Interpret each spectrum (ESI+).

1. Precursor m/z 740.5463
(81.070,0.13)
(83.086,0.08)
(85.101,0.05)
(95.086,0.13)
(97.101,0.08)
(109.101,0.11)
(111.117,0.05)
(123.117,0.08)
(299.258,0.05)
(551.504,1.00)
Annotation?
[M+NH4]+ of PG 32:0, C38H75O10P (rule-based lipid annotation). Elutes at 324 s.
Annotated peaks: 81.070 C6H9+; 83.086 C6H11+; 85.101 C6H13+; 95.086 C7H11+; 97.101 C7H13+; 109.101 C8H13+; 111.117 C8H15+; 123.117 C9H15+; 299.258 C18H35O3+; 551.504 C35H67O4+

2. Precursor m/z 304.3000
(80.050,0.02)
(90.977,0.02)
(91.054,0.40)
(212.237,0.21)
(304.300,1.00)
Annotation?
[M]+ of C21H38N: Benzododecinium, CCCCCCCCCCCC[N+](C)(C)Cc1ccccc1, or an isomer much like it. Class: Benzene and substituted derivatives. Elutes at 324 s.
Structure candidates for C21H38N [M]+, most likely first: Benzododecinium, CCCCCCCCCCCC[N+](C)(C)Cc1ccccc1: 0.97; not listed: 0.03
Annotated peaks: 80.050 C5H6N+; 91.054 C7H7+; 212.237 C14H30N+ (C7H8 lost); 304.300 precursor

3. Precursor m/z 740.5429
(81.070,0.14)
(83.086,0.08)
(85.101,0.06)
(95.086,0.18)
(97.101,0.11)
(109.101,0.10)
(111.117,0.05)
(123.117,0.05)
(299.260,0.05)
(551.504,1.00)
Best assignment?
Level 3: PG 32:0 | C38H75O10P | [M+NH4]+. Only the total of carbons and double bonds is known. Elutes at 325 s.
Annotated peaks: 81.070 C6H9+; 83.086 C6H11+; 85.101 C6H13+; 95.086 C7H11+; 97.101 C7H13+; 109.101 C8H13+; 111.117 C8H15+; 123.117 C9H15+; 551.504 C35H67O4+

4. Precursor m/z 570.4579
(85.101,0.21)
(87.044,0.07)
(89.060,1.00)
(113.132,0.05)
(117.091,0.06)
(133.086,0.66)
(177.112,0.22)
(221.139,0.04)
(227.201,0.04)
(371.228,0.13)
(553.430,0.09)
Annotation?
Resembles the [M+NH4]+ spectrum of Polidocanol (CCCCCCCCCCCCOCCOCCOCCOCCOCCOCCOCCOCCOCCO, m/z 600.4681); the precursor differs by -CH2O. 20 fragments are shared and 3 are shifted. So [M+NH4]+ of C29H60O9. The scaffold is a hypothesis. Elutes at 329 s.
Annotated peaks: 85.101 C6H13+; 87.044 C4H7O2+; 89.060 C4H9O2+; 113.132 C8H17+; 117.091 C6H13O2+; 133.086 C6H13O3+; 177.112 C8H17O4+; 221.139 C10H21O5+; 371.228 C16H35O9+; 553.430 C29H61O9+ (NH3 lost)

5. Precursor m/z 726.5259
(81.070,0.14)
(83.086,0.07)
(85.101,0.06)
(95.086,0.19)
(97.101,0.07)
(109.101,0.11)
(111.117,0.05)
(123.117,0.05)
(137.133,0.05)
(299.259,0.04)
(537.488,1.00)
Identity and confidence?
PG 31:0, C37H73O10P, [M+NH4]+; phosphatidylglycerol (or its isomer BMP) by its class-specific fragments. Elutes at 330 s.
Annotated peaks: 81.070 C6H9+; 83.086 C6H11+; 85.101 C6H13+; 95.086 C7H11+; 97.101 C7H13+; 109.101 C8H13+; 111.117 C8H15+; 123.117 C9H15+; 137.133 C10H17+; 299.259 C18H35O3+; 537.488 C34H65O4+

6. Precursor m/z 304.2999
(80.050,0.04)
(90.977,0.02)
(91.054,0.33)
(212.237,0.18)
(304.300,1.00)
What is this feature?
[M]+ of C21H38N: Benzododecinium, CCCCCCCCCCCC[N+](C)(C)Cc1ccccc1, or an isomer much like it. Class: Benzene and substituted derivatives. Elutes at 330 s.
Structure candidates for C21H38N [M]+, most likely first: Benzododecinium, CCCCCCCCCCCC[N+](C)(C)Cc1ccccc1: 0.97; not listed: 0.03
Annotated peaks: 80.050 C5H6N+; 91.054 C7H7+; 212.237 C14H30N+ (C7H8 lost); 304.300 precursor

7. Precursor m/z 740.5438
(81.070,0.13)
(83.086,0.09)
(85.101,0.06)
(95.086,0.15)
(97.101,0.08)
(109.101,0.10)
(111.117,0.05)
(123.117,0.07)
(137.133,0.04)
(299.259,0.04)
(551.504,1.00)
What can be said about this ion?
PG 32:0, C38H75O10P, [M+NH4]+; phosphatidylglycerol (or its isomer BMP) by its class-specific fragments. Elutes at 332 s.
Annotated peaks: 81.070 C6H9+; 83.086 C6H11+; 85.101 C6H13+; 95.086 C7H11+; 97.101 C7H13+; 109.101 C8H13+; 111.117 C8H15+; 123.117 C9H15+; 137.133 C10H17+; 299.259 C18H35O3+; 551.504 C35H67O4+

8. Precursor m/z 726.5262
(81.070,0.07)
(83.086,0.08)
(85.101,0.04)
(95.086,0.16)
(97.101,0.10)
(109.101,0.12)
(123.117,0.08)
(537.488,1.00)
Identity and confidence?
Fragments are those of a phosphatidylglycerol (or its isomer BMP). Mass fits PG 31:0, C37H73O10P, as [M+NH4]+. Elutes at 336 s.
Annotated peaks: 81.070 C6H9+; 83.086 C6H11+; 85.101 C6H13+; 95.086 C7H11+; 97.101 C7H13+; 109.101 C8H13+; 123.117 C9H15+; 537.488 C34H65O4+

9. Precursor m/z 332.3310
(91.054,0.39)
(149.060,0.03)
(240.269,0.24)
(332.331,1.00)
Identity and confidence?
The ion is C23H42N+. Class: Benzene and substituted derivatives. Elutes at 336 s.
Annotated peaks: 91.054 C7H7+; 240.269 C16H34N+ (C7H8 lost); 332.331 precursor

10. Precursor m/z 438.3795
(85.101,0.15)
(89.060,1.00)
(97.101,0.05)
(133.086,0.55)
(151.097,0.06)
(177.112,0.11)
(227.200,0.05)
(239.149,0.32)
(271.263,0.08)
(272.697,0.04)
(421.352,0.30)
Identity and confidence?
C23H52NO6+; most likely C23H48O6 as [M+NH4]+. No structure assigned. Class: Organooxygen compounds. Elutes at 338 s.
Structure candidates for C23H48O6 [M+NH4]+, most likely first: 2-[2-[2-[2-(2-tridecoxyethoxy)ethoxy]ethoxy]ethoxy]ethanol, CCCCCCCCCCCCCOCCOCCOCCOCCOCCO: 0.30; not listed: 0.70
Annotated peaks: 85.101 C6H13+; 97.101 C7H13+; 151.097 C6H15O4+; 227.200 C14H27O2+; 239.149 C10H23O6+; 421.352 C23H49O6+ (NH3 lost)

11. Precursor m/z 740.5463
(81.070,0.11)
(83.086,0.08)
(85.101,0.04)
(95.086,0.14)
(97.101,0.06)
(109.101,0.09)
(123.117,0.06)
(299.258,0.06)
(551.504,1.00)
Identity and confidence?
[M+NH4]+ of PG 32:0, C38H75O10P (rule-based lipid annotation). Elutes at 338 s.
Annotated peaks: 81.070 C6H9+; 83.086 C6H11+; 85.101 C6H13+; 95.086 C7H11+; 97.101 C7H13+; 109.101 C8H13+; 123.117 C9H15+; 299.258 C18H35O3+; 551.504 C35H67O4+

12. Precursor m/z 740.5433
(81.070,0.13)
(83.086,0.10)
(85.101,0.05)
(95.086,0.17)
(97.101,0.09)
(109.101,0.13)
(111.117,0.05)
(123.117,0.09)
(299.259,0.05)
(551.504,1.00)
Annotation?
Fragments are those of a phosphatidylglycerol (or its isomer BMP). Mass fits PG 32:0, C38H75O10P, as [M+NH4]+. Sum composition; the individual chains are not resolved. Elutes at 340 s.
Annotated peaks: 81.070 C6H9+; 83.086 C6H11+; 85.101 C6H13+; 95.086 C7H11+; 97.101 C7H13+; 109.101 C8H13+; 111.117 C8H15+; 123.117 C9H15+; 299.259 C18H35O3+; 551.504 C35H67O4+

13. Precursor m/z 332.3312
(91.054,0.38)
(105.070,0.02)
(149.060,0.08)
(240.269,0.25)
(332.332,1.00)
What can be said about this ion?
The ion is C23H42N+. Class: Benzene and substituted derivatives. Elutes at 343 s.
Annotated peaks: 91.054 C7H7+; 105.070 C8H9+; 240.269 C16H34N+ (C7H8 lost); 332.332 precursor

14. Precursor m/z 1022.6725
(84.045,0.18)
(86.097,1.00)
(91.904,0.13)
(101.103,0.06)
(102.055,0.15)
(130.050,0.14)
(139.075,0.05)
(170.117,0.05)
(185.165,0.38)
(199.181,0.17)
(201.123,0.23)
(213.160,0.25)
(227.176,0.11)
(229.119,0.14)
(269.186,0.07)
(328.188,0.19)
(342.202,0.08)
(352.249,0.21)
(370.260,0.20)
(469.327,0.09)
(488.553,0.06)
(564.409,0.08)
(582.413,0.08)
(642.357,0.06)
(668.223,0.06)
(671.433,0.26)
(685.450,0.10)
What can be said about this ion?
C52H92N7O13+; most likely C52H91N7O13 as [M+H]+. No structure assigned. Class: Peptidomimetics. Elutes at 344 s.
Structure candidates for C52H91N7O13 [M+H]+, most likely first: CC(C)CCCCCCCCCC1CC(=O)NC(CCC(=O)O)C(=O)NC(CC(C)C)C(=O)NC(CC(C)C)C(=O)NC(C(C)C)C(=O)NC(CC(=O)O)C(=O)NC(CC(C)C)C(=O)NC(C(C)C)C(=O)O1: 0.30; CCC(C)CCCCCCCCC1CC(=O)NC(CCC(=O)O)C(=O)NC(CC(C)C)C(=O)NC(CC(C)C)C(=O)NC(C(C)C)C(=O)NC(CC(=O)O)C(=O)NC(CC(C)C)C(=O)NC(C(C)C)C(=O)O1: 0.06; CCCCCCCCCCCCCC1OC(=O)C(CC(C)C)NC(=O)C(CC(C)C)NC(=O)C(CC(=O)O)NC(=O)C(C(C)C)NC(=O)C(CC(C)C)NC(=O)C(C(C)C)NC(=O)C(CCC(=O)O)NC1=O: 0.05; CCC(C)C1NC(=O)C(CC(C)C)NC(=O)C(CC(=O)O)NC(=O)C(C(C)C)NC(=O)C(CC(C)C)NC(=O)C(CC(C)C)NC(=O)C(CCC(=O)O)NC(=O)CC(CCCCCCCCC(C)C)OC1=O: 0.04; not listed: 0.55
Annotated peaks: 84.045 C4H6NO+; 86.097 C5H12N+; 102.055 C4H8NO2+; 130.050 C5H8NO3+; 139.075 C8H11O2+; 170.117 C9H16NO2+; 185.165 C10H21N2O+; 199.181 C11H23N2O+; 201.123 C9H17N2O3+; 213.160 C11H21N2O2+; 227.176 C12H23N2O2+; 269.186 C14H25N2O3+; 342.202 C16H28N3O5+; 642.357 C26H52N5O13+

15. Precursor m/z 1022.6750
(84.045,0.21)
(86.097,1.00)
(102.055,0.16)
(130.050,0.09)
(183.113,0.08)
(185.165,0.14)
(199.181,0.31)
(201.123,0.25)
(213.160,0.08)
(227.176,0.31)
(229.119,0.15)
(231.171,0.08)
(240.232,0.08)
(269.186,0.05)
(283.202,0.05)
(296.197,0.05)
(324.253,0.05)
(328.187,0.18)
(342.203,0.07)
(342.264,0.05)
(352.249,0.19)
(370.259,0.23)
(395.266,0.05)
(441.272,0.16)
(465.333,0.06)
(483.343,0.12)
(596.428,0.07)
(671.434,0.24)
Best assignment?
C52H92N7O13+; most likely C52H91N7O13 as [M+H]+. No structure assigned. Class: Peptidomimetics. Elutes at 346 s.
Structure candidates for C52H91N7O13 [M+H]+, most likely first: CC(C)CCCCCCCCCC1CC(=O)NC(CCC(=O)O)C(=O)NC(CC(C)C)C(=O)NC(CC(C)C)C(=O)NC(C(C)C)C(=O)NC(CC(=O)O)C(=O)NC(CC(C)C)C(=O)NC(C(C)C)C(=O)O1: 0.44; CCC(C)CCCCCCCCC1CC(=O)NC(CCC(=O)O)C(=O)NC(CC(C)C)C(=O)NC(CC(C)C)C(=O)NC(C(C)C)C(=O)NC(CC(=O)O)C(=O)NC(CC(C)C)C(=O)NC(C(C)C)C(=O)O1: 0.12; CCCCCCCCCCCCCC1OC(=O)C(CC(C)C)NC(=O)C(CC(C)C)NC(=O)C(CC(=O)O)NC(=O)C(C(C)C)NC(=O)C(CC(C)C)NC(=O)C(C(C)C)NC(=O)C(CCC(=O)O)NC1=O: 0.04; not listed: 0.40
Annotated peaks: 84.045 C4H6NO+; 86.097 C5H12N+; 102.055 C4H8NO2+; 130.050 C5H8NO3+; 183.113 C9H15N2O2+; 185.165 C10H21N2O+; 199.181 C11H23N2O+; 201.123 C9H17N2O3+; 213.160 C11H21N2O2+; 227.176 C12H23N2O2+; 229.119 C10H17N2O4+; 231.171 C11H23N2O3+; 240.232 C15H30NO+; 269.186 C14H25N2O3+; 283.202 C15H27N2O3+; 296.197 C15H26N3O3+; 324.253 C19H34NO3+; 328.187 C15H26N3O5+; 342.264 C19H36NO4+; 352.249 C20H34NO4+; 441.272 C21H37N4O6+

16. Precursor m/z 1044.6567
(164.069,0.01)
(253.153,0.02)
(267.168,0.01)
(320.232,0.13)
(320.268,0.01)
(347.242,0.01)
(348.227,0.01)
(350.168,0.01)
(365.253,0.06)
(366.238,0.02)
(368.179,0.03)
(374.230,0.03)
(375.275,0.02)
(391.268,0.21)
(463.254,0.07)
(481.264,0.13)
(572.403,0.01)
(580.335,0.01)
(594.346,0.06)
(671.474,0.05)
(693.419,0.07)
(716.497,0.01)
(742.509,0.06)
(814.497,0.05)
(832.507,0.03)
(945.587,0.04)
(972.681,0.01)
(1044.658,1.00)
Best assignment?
[M+Na]+ of C52H91N7O13: Surfactin B, CC(C)CCCCCCCCC1CC(=O)NC(CCC(=O)O)C(=O)NC(CC(C)C)C(=O)NC(CC(C)C)C(=O)NC(C(C)C)C(=O)NC(CC(=O)O)C(=O)NC(CC(C)C)C(=O)NC(CC(C)C)C(=O)O1, or an isomer much like it. Class: Peptidomimetics. Elutes at 346 s.
Annotated peaks: 253.153 C11H22N2NaO3+; 267.168 C12H24N2NaO3+; 320.232 C16H31N3NaO2+; 320.268 C17H35N3NaO+; 348.227 C17H31N3NaO3+; 945.587 C47H82N6NaO12+ (C5H9NO lost); 1044.658 precursor

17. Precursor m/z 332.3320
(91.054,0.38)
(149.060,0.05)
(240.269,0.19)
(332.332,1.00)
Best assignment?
The ion is C23H42N+. Class: Benzene and substituted derivatives. Elutes at 347 s.
Annotated peaks: 91.054 C7H7+; 240.269 C16H34N+ (C7H8 lost); 332.332 precursor

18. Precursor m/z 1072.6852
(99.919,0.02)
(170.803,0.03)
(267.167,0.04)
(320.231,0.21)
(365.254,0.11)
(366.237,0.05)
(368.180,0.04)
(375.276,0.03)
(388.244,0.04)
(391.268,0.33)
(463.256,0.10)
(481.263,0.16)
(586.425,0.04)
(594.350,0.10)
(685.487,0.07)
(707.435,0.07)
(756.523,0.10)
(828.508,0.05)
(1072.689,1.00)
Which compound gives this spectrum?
[M+Na]+ of C54H95N7O13: Surfactin D, CC(C)CCCCCCCCCCC1CC(=O)NC(CCC(=O)O)C(=O)NC(CC(C)C)C(=O)NC(CC(C)C)C(=O)NC(C(C)C)C(=O)NC(CC(=O)O)C(=O)NC(CC(C)C)C(=O)NC(CC(C)C)C(=O)O1, or an isomer much like it. Class: Peptidomimetics. Elutes at 348 s.
Structure candidates for C54H95N7O13 [M+Na]+, most likely first: Surfactin D, CC(C)CCCCCCCCCCC1CC(=O)NC(CCC(=O)O)C(=O)NC(CC(C)C)C(=O)NC(CC(C)C)C(=O)NC(C(C)C)C(=O)NC(CC(=O)O)C(=O)NC(CC(C)C)C(=O)NC(CC(C)C)C(=O)O1: 0.35; CCC(C)CCCCCCCCC1CC(=O)NC(CCC(=O)OC)C(=O)NC(CC(C)C)C(=O)NC(CC(C)C)C(=O)NC(C(C)C)C(=O)NC(CC(=O)O)C(=O)NC(CC(C)C)C(=O)NC(CC(C)C)C(=O)O1: 0.09; CCCC1NC(=O)C(CCC(=O)O)NC(=O)CC(CCCCCCCCCCCC(C)C)OC(=O)C(C(C)C)NC(=O)C(CC(C)C)NC(=O)C(CC(=O)O)NC(=O)C(CC(C)C)NC(=O)C(CC(C)C)NC1=O: 0.07; CCC(C)C1NC(=O)C(CC(C)C)NC(=O)C(CC(=O)O)NC(=O)C(C(C)C)NC(=O)C(CC(C)C)NC(=O)C(CC(C)C)NC(=O)C(CCC(=O)O)NC(=O)CC(CCCCCCCCCCC(C)C)OC1=O (in silico): 0.04; CCC(C)CCCCCCCCC1CC(=O)NC(CCC(=O)OC)C(=O)NC(CC(C)C)C(=O)NC(CC(C)C)C(=O)NC(C(C)C)C(=O)NC(CC(=O)O)C(=O)NC(CC(C)C)C(=O)NC(C(C)CC)C(=O)O1: 0.04; not listed: 0.41

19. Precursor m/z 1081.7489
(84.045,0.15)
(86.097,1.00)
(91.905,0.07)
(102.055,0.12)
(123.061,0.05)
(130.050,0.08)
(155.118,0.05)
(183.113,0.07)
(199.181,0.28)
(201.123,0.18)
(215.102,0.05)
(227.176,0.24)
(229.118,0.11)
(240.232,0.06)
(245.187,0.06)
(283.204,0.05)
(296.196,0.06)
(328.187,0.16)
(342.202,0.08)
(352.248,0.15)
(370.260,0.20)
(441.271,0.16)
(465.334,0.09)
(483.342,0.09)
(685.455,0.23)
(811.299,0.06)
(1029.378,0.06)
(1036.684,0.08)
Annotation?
C55H101N8O13+; most likely C55H97N7O13 as [M+NH4]+. No structure assigned. Class: Peptidomimetics. Elutes at 351 s.
Annotated peaks: 84.045 C4H6NO+; 86.097 C5H12N+; 102.055 C4H8NO2+; 130.050 C5H8NO3+; 155.118 C8H15N2O+; 183.113 C9H15N2O2+; 199.181 C11H23N2O+; 201.123 C9H17N2O3+; 215.102 C9H15N2O4+; 227.176 C12H23N2O2+; 229.118 C10H17N2O4+; 240.232 C15H30NO+; 296.196 C15H26N3O3+; 342.202 C16H28N3O5+; 352.248 C20H34NO4+

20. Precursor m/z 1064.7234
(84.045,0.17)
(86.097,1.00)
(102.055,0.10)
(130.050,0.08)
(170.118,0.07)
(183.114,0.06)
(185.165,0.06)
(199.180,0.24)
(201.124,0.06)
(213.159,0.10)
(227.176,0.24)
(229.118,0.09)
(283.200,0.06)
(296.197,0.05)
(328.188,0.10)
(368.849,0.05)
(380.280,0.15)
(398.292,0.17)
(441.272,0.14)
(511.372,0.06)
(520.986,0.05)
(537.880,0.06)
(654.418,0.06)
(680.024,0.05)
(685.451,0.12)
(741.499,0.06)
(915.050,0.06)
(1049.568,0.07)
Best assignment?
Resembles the [M+H]+ spectrum of Surfactin B (CC(C)CCCCCCCCC1CC(=O)NC(CCC(=O)O)C(=O)NC(CC(C)C)C(=O)NC(CC(C)C)C(=O)NC(C(C)C)C(=O)NC(CC(=O)O)C(=O)NC(CC(C)C)C(=O)NC(CC(C)C)C(=O)O1, m/z 1022.6748); the precursor differs by +C3H6. (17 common, 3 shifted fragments) So [M+H]+ of C55H97N7O13. Reads as C3H6 more (longer chain). The scaffold is a hypothesis. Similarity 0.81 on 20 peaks. Elutes at 364 s.
Annotated peaks: 84.045 C4H6NO+; 86.097 C5H12N+; 102.055 C4H8NO2+; 130.050 C5H8NO3+; 170.118 C9H16NO2+; 183.114 C9H15N2O2+; 185.165 C10H21N2O+; 199.180 C11H23N2O+; 201.124 C9H17N2O3+; 213.159 C11H21N2O2+; 227.176 C12H23N2O2+; 229.118 C10H17N2O4+; 296.197 C15H26N3O3+; 441.272 C21H37N4O6+

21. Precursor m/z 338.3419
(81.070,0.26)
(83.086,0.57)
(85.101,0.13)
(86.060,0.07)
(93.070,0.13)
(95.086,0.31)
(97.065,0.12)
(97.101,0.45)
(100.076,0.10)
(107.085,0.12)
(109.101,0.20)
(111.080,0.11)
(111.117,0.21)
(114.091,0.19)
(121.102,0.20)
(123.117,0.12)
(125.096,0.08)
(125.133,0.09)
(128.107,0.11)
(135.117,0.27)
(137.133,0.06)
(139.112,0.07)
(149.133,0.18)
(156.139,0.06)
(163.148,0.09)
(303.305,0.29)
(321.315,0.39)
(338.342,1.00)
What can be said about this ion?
The ion is C22H44NO+. Class: Fatty Acyls. May be an in-source fragment. Elutes at 375 s.
Annotated peaks: 81.070 C6H9+; 83.086 C6H11+; 85.101 C6H13+; 86.060 C4H8NO+; 93.070 C7H9+; 95.086 C7H11+; 97.065 C6H9O+; 97.101 C7H13+; 100.076 C5H10NO+; 107.085 C8H11+; 109.101 C8H13+; 111.080 C7H11O+; 111.117 C8H15+; 114.091 C6H12NO+; 121.102 C9H13+; 123.117 C9H15+; 125.096 C8H13O+; 125.133 C9H17+; 128.107 C7H14NO+; 135.117 C10H15+; 137.133 C10H17+; 139.112 C9H15O+; 149.133 C11H17+; 156.139 C9H18NO+; 163.148 C12H19+; 303.305 C22H39+ (H2O + NH3 lost); 321.315 C22H41O+ (NH3 lost); 338.342 precursor

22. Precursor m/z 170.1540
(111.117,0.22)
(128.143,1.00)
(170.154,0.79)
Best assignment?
C10H20NO+; most likely C10H19NO as [M+H]+. No structure assigned. Elutes at 381 s.
Annotated peaks: 111.117 C8H15+ (C2H5NO lost); 128.143 C8H18N+ (C2H2O lost); 170.154 precursor

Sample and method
Organism: Bacillus subtilis
MS platform: Q Exactive
Study: Bacillus-Fungus interaction IV
Keywords: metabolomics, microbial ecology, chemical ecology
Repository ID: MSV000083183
